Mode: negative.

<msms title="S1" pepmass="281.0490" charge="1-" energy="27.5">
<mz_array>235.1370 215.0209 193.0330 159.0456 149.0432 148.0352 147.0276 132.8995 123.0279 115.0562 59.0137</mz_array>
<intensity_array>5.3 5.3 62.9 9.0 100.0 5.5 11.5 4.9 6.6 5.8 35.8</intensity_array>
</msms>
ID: Ion formula probably C13H13O5S-.
Peak assignments: 193.0330 = C10H9O2S- (loss of C3H4O3); 159.0456 = C10H7O2- (loss of C3H6O3S); 149.0432 = C9H9S- (loss of C4H4O5); 147.0276 = C9H7S- (loss of C4H6O5); 123.0279 = C7H7S- (loss of C6H6O5); 115.0562 = C9H7- (loss of C4H6O5S); 59.0137 = C2H3O2-
Possible structures for C13H14O5S [M-H]- (probability): O=C1OC(C(O)CSCc2ccccc2)C(O)=C1O (12%); other (88%)

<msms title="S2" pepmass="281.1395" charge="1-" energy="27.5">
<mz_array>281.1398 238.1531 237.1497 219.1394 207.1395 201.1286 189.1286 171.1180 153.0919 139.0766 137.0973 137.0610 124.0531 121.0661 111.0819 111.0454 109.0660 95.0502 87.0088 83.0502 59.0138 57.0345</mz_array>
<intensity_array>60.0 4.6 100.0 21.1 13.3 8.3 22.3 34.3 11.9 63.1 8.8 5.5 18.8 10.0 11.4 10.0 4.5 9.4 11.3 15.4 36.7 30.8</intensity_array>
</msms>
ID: The ion is C15H21O5-.
Peak assignments: 281.1398 = C15H21O5- precursor; 237.1497 = C14H21O3- (loss of CO2); 219.1394 = C14H19O2- (loss of CH2O3); 207.1395 = C13H19O2- (loss of C2H2O3); 201.1286 = C14H17O- (loss of CH4O4); 189.1286 = C13H17O- (loss of C2H4O4); 171.1180 = C13H15- (loss of C2H6O5); 153.0919 = C9H13O2- (loss of C6H8O3); 139.0766 = C8H11O2- (loss of C7H10O3); 137.0973 = C9H13O- (loss of C6H8O4); 137.0610 = C8H9O2- (loss of C7H12O3); 124.0531 = C7H8O2-•; 121.0661 = C8H9O- (loss of C7H12O4); 111.0819 = C7H11O- (loss of C8H10O4); 111.0454 = C6H7O2- (loss of C9H14O3); 109.0660 = C7H9O- (loss of C8H12O4); 95.0502 = C6H7O- (loss of C9H14O4); 87.0088 = C3H3O3- (loss of C12H18O2); 83.0502 = C5H7O- (loss of C10H14O4); 59.0138 = C2H3O2-; 57.0345 = C3H5O-

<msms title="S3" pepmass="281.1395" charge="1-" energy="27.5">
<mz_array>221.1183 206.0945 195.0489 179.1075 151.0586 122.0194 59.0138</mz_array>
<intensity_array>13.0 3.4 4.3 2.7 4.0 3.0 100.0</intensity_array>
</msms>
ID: Level 2: 1-[4,5-bis(hydroxymethyl)-3-methoxy-2-methylphenoxy]-3-methylbutane-2,3-diol | C15H24O6 | [M-H-H2O]- | O(C)c1c(C)c(OCC(O)C(C)(C)O)cc(CO)c1CO. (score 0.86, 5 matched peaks).
Peak assignments: 221.1183 = C13H17O3- (loss of C2H4O2); 179.1075 = C11H15O2- (loss of C4H6O3); 59.0138 = C2H3O2-

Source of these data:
Source given for the study: Sagittaria trifolia
Instrument: Q Exactive
Title: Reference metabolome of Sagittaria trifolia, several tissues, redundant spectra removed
